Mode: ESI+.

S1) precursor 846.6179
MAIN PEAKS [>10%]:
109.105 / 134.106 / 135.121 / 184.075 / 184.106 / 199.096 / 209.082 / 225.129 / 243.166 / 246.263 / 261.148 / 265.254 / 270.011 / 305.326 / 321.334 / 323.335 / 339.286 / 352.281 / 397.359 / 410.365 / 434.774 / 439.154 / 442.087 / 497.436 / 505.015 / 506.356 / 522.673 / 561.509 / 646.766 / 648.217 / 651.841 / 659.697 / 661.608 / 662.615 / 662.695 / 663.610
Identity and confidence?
Lipid: PS 40:1 (C46H88NO10P, [M+H]+). It comes off at 10.9 min.
Peak assignments: m/z 662.615 C39H85NO4P+ | m/z 506.356 C26H53NO6P+ | m/z 352.281 C21H38NO3+ | m/z 339.286 C21H39O3+ | m/z 261.148 C16H21O3+ | m/z 209.082 C11H13O4+ | m/z 199.096 C10H15O4+

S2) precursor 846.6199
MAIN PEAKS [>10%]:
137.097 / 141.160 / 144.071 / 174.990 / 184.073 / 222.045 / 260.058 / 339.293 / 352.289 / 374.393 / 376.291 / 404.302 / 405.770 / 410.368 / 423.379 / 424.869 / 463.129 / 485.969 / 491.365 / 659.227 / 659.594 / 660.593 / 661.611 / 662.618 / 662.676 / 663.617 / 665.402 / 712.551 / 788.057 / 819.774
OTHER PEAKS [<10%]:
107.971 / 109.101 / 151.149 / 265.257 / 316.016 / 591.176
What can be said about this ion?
[M+H]+ of PS 40:1, C46H88NO10P (rule-based lipid annotation). It comes off at 10.5 min.
Peak assignments: m/z 662.618 C39H85NO4P+ | m/z 661.611 C43H81O4+ | m/z 660.593 C42H78NO4+ | m/z 659.594 C43H79O4+ | m/z 423.379 C27H51O3+ | m/z 404.302 C21H42NO6+ | m/z 151.149 C11H19+ | m/z 109.101 C8H13+

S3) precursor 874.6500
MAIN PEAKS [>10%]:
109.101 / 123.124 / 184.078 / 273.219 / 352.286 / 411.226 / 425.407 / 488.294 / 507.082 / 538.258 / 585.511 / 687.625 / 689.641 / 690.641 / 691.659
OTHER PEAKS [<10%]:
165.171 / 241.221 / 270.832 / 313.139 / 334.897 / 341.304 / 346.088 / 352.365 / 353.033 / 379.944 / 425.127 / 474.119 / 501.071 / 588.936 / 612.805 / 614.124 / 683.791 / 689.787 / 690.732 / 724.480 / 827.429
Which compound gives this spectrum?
Fragments are those of a phosphatidylserine. Mass fits PS 42:1, C48H92NO10P, as [M+H]+. Only the total of carbons and double bonds is known. It comes off at 8.7 min.
Peak assignments: m/z 691.659 C45H87O4+ | m/z 690.641 C44H84NO4+ | m/z 689.641 C45H85O4+ | m/z 687.625 C45H83O4+ | m/z 488.294 C21H47NO9P+ | m/z 352.286 C21H38NO3+ | m/z 341.304 C21H41O3+ | m/z 313.139 C12H26O7P+ | m/z 273.219 C19H29O+ | m/z 109.101 C8H13+

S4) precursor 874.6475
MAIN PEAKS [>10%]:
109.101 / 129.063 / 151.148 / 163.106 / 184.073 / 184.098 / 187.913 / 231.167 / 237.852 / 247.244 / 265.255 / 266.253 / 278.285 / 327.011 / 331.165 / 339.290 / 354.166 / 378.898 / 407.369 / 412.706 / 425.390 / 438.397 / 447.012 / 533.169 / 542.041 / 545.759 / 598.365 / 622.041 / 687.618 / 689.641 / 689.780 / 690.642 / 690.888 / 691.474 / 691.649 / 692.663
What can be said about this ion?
Lipid: PS 42:1 (C48H92NO10P, [M+H]+). It comes off at 9.2 min.
Peak assignments: m/z 689.641 C45H85O4+ | m/z 598.365 C28H57NO10P+ | m/z 407.369 C30H47+ | m/z 354.166 C14H29NO7P+ | m/z 339.290 C21H39O3+ | m/z 331.165 C16H28O5P+ | m/z 278.285 C19H36N+ | m/z 151.148 C11H19+ | m/z 109.101 C8H13+

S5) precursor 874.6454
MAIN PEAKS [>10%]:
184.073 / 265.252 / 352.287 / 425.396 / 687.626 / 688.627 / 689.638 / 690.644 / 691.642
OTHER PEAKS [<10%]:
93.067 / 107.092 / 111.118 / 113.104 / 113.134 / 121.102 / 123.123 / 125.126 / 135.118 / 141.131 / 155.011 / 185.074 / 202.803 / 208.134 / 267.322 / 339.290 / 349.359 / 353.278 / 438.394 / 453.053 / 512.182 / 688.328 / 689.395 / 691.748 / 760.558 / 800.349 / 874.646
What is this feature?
Likely formula C48H92NO10P ([M+H]+, ion C48H93NO10P+). Class: Glycerophospholipids. It comes off at 11.0 min.
Peak assignments: m/z 874.646 C48H93NO10P+ (precursor) | m/z 760.558 C45H79NO6P+ | m/z 687.626 C45H83O4+ | m/z 438.394 C27H52NO3+ | m/z 425.396 C27H53O3+ | m/z 353.278 C18H42O4P+ | m/z 339.290 C21H39O3+ | m/z 265.252 C18H33O+ | m/z 208.134 C12H18NO2+ | m/z 184.073 C5H15NO4P+ | m/z 155.011 C3H8O5P+ | m/z 135.118 C10H15+ | m/z 121.102 C9H13+ | m/z 111.118 C8H15+

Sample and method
Mass spectrometer: maXis
Sample metadata: run type: blank; method: organic extract, maXis
Study: Human dataset
